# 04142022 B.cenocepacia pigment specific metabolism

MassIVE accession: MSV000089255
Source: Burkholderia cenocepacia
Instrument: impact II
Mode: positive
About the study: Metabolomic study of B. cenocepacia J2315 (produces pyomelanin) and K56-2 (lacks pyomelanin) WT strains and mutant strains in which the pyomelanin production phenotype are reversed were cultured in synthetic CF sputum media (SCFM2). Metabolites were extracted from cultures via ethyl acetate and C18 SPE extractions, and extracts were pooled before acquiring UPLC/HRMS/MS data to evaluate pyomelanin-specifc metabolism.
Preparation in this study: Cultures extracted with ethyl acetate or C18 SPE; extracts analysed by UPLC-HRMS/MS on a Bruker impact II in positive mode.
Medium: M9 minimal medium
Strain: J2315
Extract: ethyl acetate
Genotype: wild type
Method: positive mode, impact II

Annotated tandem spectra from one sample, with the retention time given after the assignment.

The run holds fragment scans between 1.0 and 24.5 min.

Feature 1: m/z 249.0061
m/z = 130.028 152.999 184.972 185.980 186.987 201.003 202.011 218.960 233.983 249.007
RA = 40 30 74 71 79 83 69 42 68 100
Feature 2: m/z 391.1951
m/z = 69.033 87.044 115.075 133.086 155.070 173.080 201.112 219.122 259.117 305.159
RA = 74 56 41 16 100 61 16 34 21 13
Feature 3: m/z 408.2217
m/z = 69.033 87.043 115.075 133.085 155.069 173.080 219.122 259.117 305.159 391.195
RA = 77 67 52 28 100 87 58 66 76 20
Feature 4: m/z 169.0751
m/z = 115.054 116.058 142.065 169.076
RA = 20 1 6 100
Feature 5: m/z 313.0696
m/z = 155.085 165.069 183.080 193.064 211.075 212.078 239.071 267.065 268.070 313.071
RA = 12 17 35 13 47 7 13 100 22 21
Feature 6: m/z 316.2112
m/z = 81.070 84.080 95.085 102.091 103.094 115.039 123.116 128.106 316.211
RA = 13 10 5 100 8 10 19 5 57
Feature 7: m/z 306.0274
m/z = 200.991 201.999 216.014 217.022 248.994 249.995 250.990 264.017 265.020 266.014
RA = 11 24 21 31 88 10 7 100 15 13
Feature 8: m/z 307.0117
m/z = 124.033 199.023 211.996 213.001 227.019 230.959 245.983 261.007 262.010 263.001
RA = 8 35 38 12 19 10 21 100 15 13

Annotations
1 (249.0061): Likely formula C9H12O2S3 ([M+H]+, ion C9H13O2S3+). Confidence 0.99. RT = 8.1 min.
Possible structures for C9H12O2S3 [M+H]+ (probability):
CSc1cc(O)c(SC)c(SC)c1O: 30%
CSc1c(O)cc(O)c(SC)c1SC (in silico): 5%
CSc1cc(O)c(O)c(SC)c1SC (in silico): 3%
not listed: 62%
Fragment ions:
m/z 249.007 C9H13O2S3+ precursor
m/z 233.983 C8H10O2S3+•
m/z 218.960 C7H7O2S3+ (loss of C2H6)
m/z 202.011 C8H10O2S2+•
m/z 201.003 C8H9O2S2+ (loss of CH4S)
m/z 186.987 C7H7O2S2+ (loss of C2H6S)
m/z 185.980 C7H6O2S2+•
m/z 184.972 C7H5O2S2+ (loss of C2H8S)
m/z 152.999 C7H5O2S+ (loss of C2H8S2)
2 (391.1951): The ion is C18H31O9+. This ion alone may not settle the call. RT = 8.2 min.
Fragment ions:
m/z 305.159 C14H25O7+ (loss of C4H6O2)
m/z 259.117 C12H19O6+
m/z 219.122 C10H19O5+
m/z 201.112 C10H17O4+
m/z 173.080 C8H13O4+
m/z 155.070 C8H11O3+
m/z 133.086 C6H13O3+
m/z 115.075 C6H11O2+
m/z 87.044 C4H7O2+
m/z 69.033 C4H5O+
3 (408.2217): Likely formula C18H30O9 ([M+NH4]+, ion C18H34NO9+). Likely class: Carboxylic acids and derivatives. RT = 8.2 min.
Possible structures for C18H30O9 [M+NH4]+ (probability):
CCOC(=O)CC(C)OC(=O)CC(C)OC(=O)CC(C)OC(=O)CC(C)O (in silico): 21%
not listed: 79%
Fragment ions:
m/z 391.195 C18H31O9+ (loss of NH3)
m/z 305.159 C14H25O7+
m/z 259.117 C12H19O6+
m/z 219.122 C10H19O5+
m/z 173.080 C8H13O4+
m/z 155.069 C8H11O3+
m/z 133.085 C6H13O3+
m/z 115.075 C6H11O2+
m/z 87.043 C4H7O2+
m/z 69.033 C4H5O+
4 (169.0751): Likely formula C11H8N2 ([M+H]+, ion C11H9N2+). RT = 3.8 min.
Possible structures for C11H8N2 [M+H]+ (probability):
Norharman, c1ccc2c(c1)[nH]c1cnccc12: 44%
Carboline, c1ccc2c(c1)[nH]c1ncccc12: 5%
not listed: 51%
Fragment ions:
m/z 169.076 C11H9N2+ precursor
m/z 142.065 C10H8N+ (loss of HCN)
m/z 115.054 C9H7+ (loss of C2H2N2)
5 (313.0696): The ion is C17H13O6+. Confidence 0.99. RT = 6.5 min.
Fragment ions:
m/z 313.071 C17H13O6+ precursor
m/z 267.065 C16H11O4+ (loss of CH2O2)
m/z 211.075 C14H11O2+
m/z 193.064 C14H9O+
m/z 183.080 C13H11O+
m/z 165.069 C13H9+
6 (316.2112): Likely formula C16H29NO5 ([M+H]+, ion C16H30NO5+). Confidence 0.91. RT = 3.1 min.
Possible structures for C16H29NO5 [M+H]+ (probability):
COC(=O)CCC(=O)OCCN1C(C)(C)CC(O)CC1(C)C: 11%
CC1(C)CC(OC(=O)CCCC(=O)O)CC(C)(C)N1CCO (in silico): 3%
COC(=O)CCC(=O)OC1CC(C)(C)N(CCO)C(C)(C)C1 (in silico): 3%
not listed: 83%
Fragment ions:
m/z 316.211 C16H30NO5+ precursor
m/z 128.106 C7H14NO+
m/z 123.116 C9H15+
m/z 115.039 C5H7O3+
m/z 102.091 C5H12NO+
m/z 95.085 C7H11+
m/z 84.080 C5H10N+
m/z 81.070 C6H9+
7 (306.0274): Likely formula C11H15NO3S3 ([M+H]+, ion C11H16NO3S3+). Confidence 0.97. RT = 6.1 min.
Fragment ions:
m/z 264.017 C9H14NO2S3+ (loss of C2H2O)
m/z 248.994 C8H11NO2S3+•
m/z 217.022 C8H11NO2S2+•
m/z 216.014 C8H10NO2S2+ (loss of C3H6OS)
m/z 201.999 C7H8NO2S2+
m/z 200.991 C7H7NO2S2+•
8 (307.0117): [M+H]+ of C11H14O4S3; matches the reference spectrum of CSc1c(O)c(SC)c(SC)c(O)c1CC(=O)O. RT = 7.3 min.
Fragment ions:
m/z 261.007 C10H13O2S3+ (loss of CH2O2)
m/z 245.983 C9H10O2S3+•
m/z 230.959 C8H7O2S3+ (loss of C3H8O2)
m/z 227.019 C10H11O2S2+ (loss of CH4O2S)
m/z 211.996 C9H8O2S2+•
m/z 199.023 C9H11OS2+
